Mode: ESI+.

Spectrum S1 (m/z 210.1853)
strong (>30%): 128.107 [C7H14NO+ loss of C6H10] 210.185 [C13H24NO+ precursor]
medium (5-30%): 83.086 [C6H11+]
Annotation?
C13H24NO+; most likely C13H23NO as [M+H]+. No structure assigned. Estimated probability 0.97. Elutes at 592 s.
Candidates for C13H23NO [M+H]+, with the chance of each: N,N-dicyclohexylformamide, O=CN(C1CCCCC1)C1CCCCC1 (40%); N-cyclohexylcyclohexanecarboxamide, O=C(NC1CCCCC1)C1CCCCC1 (7%); none of these (53%)

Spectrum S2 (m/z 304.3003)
strong (>30%): 91.054 [C7H7+] 304.300 [C21H38N+ precursor]
medium (5-30%): 212.238 [C14H30N+ loss of C7H8]
weak (<5%): 81.070 [C6H9+] 93.070 [C7H9+] 95.086 [C7H11+] 105.070 107.086 109.101 [C8H13+] 119.086 [C9H11+] 139.003 147.044 157.014 198.136 223.112 226.131 241.123 244.171 268.301 286.224 287.128 287.165
What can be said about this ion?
Ion formula C21H38N+; adduct and structure open. Class: Benzene and substituted derivatives. Estimated probability 1.00. Elutes at 597 s.

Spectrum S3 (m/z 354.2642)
strong (>30%): 273.222 [C19H29O+ loss of CH7NO3]
medium (5-30%): 147.117 [C11H15+] 255.211 [C19H27+ loss of CH9NO4] 319.227 [C20H31O3+ loss of H2O + NH3]
weak (<5%): 95.086 105.070 107.086 109.101 119.086 133.101 145.101 159.117 161.133 171.117 173.133 185.133 199.148 227.144 245.227 291.232 305.175 354.268 [C20H36NO4+ precursor]
Best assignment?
C20H36NO4+; most likely C20H32O4 as [M+NH4]+. No structure assigned. Class: Prenol lipids. Estimated probability 0.98. Elutes at 592 s.

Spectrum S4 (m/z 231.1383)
strong (>30%): 175.076 [C11H11O2+ loss of C4H8] 231.139 [C15H19O2+ precursor]
medium (5-30%): 77.006 81.070 [C6H9+] 83.086 [C6H11+] 95.086 [C7H11+] 97.101 [C7H13+] 111.117 [C8H15+] 185.133 [C14H17+ loss of CH2O2] 213.128 [C15H17O+ loss of H2O]
weak (<5%): 85.101 87.026 91.021 101.042 109.101 [C8H13+] 115.058 121.101 147.082 157.102 [C12H13+ loss of C3H6O2] 171.117 [C13H15+ loss of C2H4O2] 189.128 213.164
Annotation?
Ion formula C15H19O2+; adduct and structure open. Estimated probability 1.00. Elutes at 599 s.

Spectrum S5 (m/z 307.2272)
strong (>30%): 81.070 [C6H9+] 93.070 [C7H9+] 95.086 [C7H11+] 105.070 [C8H9+] 107.086 [C8H11+] 119.086 [C9H11+] 131.086 [C10H11+] 133.101 [C10H13+] 145.101 [C11H13+] 157.101 [C12H13+] 159.117 [C12H15+] 187.149 [C14H19+] 201.164 [C15H21+] 211.149 [C16H19+ loss of C3H12O3] 217.159 [C15H21O+ loss of C4H10O2] 229.159 [C16H21O+ loss of C3H10O2] 231.175 [C16H23O+ loss of C3H8O2] 257.154 275.165 275.201 [C18H27O2+ loss of CH4O] 289.180 307.228 [C19H31O3+ precursor]
Annotation?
Ion formula C19H31O3+; adduct and structure open. Estimated probability 1.00. Elutes at 595 s.

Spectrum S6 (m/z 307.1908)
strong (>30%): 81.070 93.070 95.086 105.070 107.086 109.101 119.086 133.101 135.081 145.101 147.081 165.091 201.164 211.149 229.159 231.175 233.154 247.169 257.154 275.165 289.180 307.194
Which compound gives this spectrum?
No annotation. Elutes at 600 s.

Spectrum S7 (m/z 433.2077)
strong (>30%): 129.018 [C5H5O4+] 185.081 [C9H13O4+]
medium (5-30%): 139.003 157.013 [C6H5O5+]
weak (<5%): 81.070 87.044 93.070 95.086 105.070 107.086 109.065 109.101 111.008 [C5H3O3+] 119.086 121.065 121.101 133.101 145.102 147.117 159.117 217.035 [C8H9O7+] 259.154
Annotation?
C20H33O10+; most likely C20H32O10 as [M+H]+. No structure assigned. Class: Carboxylic acids and derivatives. Estimated probability 0.86. Elutes at 595 s.

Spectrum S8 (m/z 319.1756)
strong (>30%): 129.018 [C5H5O4+] 185.081 [C9H13O4+]
medium (5-30%): 143.034 [C6H7O4+] 261.185
weak (<5%): 93.070 101.023 [C4H5O3+] 107.086 109.101 111.008 119.034 [C4H7O4+] 121.101 139.003 145.101 157.013 [C6H5O5+] 171.029 199.148 217.107 233.154 241.159 259.172 301.180 301.217
Which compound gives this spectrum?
C15H27O7+; most likely C15H26O7 as [M+H]+. No structure assigned. Class: Carboxylic acids and derivatives. Estimated probability 0.97. Elutes at 598 s.
Candidates for C15H26O7 [M+H]+, with the chance of each: CCCCOC(=O)CC(O)(CC(=O)OCCCC)C(=O)OC (in silico) (12%); CCCCOC(=O)CC(O)(CC(=O)OC)C(=O)OCCCC (in silico) (7%); CCCCOC(CC(=O)OC)(CC(=O)OCCC)C(=O)OC (3%); none of these (78%)

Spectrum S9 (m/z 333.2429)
strong (>30%): 81.070 [C6H9+] 95.086 [C7H11+] 105.070 [C8H9+] 107.086 [C8H11+] 109.065 [C7H9O+] 109.101 [C8H13+] 119.086 [C9H11+] 121.101 [C9H13+] 123.117 [C9H15+] 133.101 [C10H13+] 135.117 [C10H15+] 137.096 [C9H13O+] 145.101 [C11H13+] 147.117 [C11H15+] 159.117 [C12H15+] 173.133 [C13H17+] 185.133 [C14H17+] 187.148 [C14H19+] 191.143 [C13H19O+] 259.206 [C18H27O+ loss of C3H6O2] 275.201 [C18H27O2+ loss of C3H6O] 333.242 [C21H33O3+ precursor]
Which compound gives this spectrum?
Ion formula C21H33O3+; adduct and structure open. Estimated probability 1.00. Elutes at 587 s.

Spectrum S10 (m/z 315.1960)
strong (>30%): 81.070 [C6H9+] 95.086 [C7H11+] 107.086 [C8H11+] 109.101 [C8H13+] 133.101 [C10H13+] 149.060 [C9H9O2+] 297.185 [C20H25O2+ loss of H2O] 315.196 [C20H27O3+ precursor]
medium (5-30%): 93.070 [C7H9+] 105.034 [C7H5O+] 105.070 [C8H9+] 119.086 [C9H11+] 121.101 [C9H13+] 131.086 [C10H11+] 143.086 [C11H11+] 145.101 [C11H13+] 157.102 [C12H13+] 159.117 [C12H15+] 171.117 [C13H15+] 195.117 [C15H15+] 251.180 [C19H23+ loss of CH2O2 + H2O] 269.190 [C19H25O+ loss of CH2O2]
Which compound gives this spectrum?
Ion formula C20H27O3+; adduct and structure open. Estimated probability 1.00. Elutes at 601 s.

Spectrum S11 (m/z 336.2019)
strong (>30%): 129.018 [C5H5O4+] 143.034 [C6H7O4+] 185.081
medium (5-30%): 217.107 [C10H17O5+] 259.154 [C13H23O5+ loss of C2H7NO2]
weak (<5%): 101.023 [C4H5O3+] 111.008 [C5H3O3+] 119.034 139.003 157.013 171.029
What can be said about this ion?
C15H30NO7+; most likely C15H26O7 as [M+NH4]+. No structure assigned. Class: Carboxylic acids and derivatives. Estimated probability 1.00. Elutes at 591 s.
Candidates for C15H26O7 [M+NH4]+, with the chance of each: CCCCOC(=O)CC(O)(CC(=O)OCCCC)C(=O)OC (in silico) (8%); CCCCOC(=O)CC(O)(CC(=O)OC)C(=O)OCCCC (in silico) (4%); none of these (88%)

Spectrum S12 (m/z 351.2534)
strong (>30%): 81.070 [C6H9+] 95.086 [C7H11+] 107.086 [C8H11+] 109.065 [C7H9O+] 109.101 [C8H13+] 119.086 [C9H11+] 121.101 [C9H13+] 123.117 [C9H15+] 133.101 [C10H13+] 135.117 [C10H15+] 141.091 [C8H13O2+] 145.101 [C11H13+] 147.117 [C11H15+] 159.117 [C12H15+] 161.133 [C12H17+] 173.133 [C13H17+] 185.133 [C14H17+] 187.148 [C14H19+] 191.143 [C13H19O+] 275.201 [C18H27O2+ loss of C3H8O2] 283.206 [C20H27O+ loss of CH8O3] 333.243 [C21H33O3+ loss of H2O]
What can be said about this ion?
C21H35O4+; most likely C21H34O4 as [M+H]+. No structure assigned. Estimated probability 0.83. Elutes at 589 s.

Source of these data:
Source given for the study: environmental samples
Acquired on: Q Exactive
Study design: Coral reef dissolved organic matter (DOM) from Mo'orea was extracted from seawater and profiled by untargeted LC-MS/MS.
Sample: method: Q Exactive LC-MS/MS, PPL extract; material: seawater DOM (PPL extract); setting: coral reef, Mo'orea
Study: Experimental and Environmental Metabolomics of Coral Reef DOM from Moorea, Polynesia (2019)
